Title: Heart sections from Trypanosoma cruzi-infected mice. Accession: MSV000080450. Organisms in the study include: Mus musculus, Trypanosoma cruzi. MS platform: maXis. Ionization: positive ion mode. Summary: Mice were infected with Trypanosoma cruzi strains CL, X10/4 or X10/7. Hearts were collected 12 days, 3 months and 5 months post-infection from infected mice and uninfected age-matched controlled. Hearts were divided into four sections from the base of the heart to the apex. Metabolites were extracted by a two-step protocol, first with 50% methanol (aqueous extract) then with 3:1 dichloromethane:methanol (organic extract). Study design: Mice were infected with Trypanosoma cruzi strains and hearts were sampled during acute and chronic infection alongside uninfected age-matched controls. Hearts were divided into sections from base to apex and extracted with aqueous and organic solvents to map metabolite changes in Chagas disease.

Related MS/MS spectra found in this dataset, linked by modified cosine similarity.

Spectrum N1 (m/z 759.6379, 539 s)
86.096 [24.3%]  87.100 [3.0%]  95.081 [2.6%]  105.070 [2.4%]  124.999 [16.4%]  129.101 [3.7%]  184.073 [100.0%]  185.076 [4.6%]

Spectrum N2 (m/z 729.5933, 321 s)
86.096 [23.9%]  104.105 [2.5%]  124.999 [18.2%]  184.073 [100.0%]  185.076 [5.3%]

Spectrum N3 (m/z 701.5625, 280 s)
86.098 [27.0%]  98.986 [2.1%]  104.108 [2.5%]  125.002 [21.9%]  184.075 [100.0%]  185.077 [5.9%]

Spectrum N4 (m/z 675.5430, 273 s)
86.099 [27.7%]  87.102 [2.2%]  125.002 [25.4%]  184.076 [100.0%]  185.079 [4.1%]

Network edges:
N2 = N3 +C2H4 (28.031)
N3 = N4 +C2H2 (26.019)
N1 = N2 +C2H6 (30.045)

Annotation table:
N3: Lipid: SM 34:2;O2 (C39H77N2O6P, [M+H]+). Only the total of carbons and double bonds is known.
N2: SM 36:2;O2, C41H81N2O6P, [M+H]+; sphingomyelin by its class-specific fragments. Only the total of carbons and double bonds is known.
N4: Ion formula C37H76N2O6P+; adduct and structure open.
N1: Level 3: SM 38:1;O2 | C43H87N2O6P | [M+H]+.
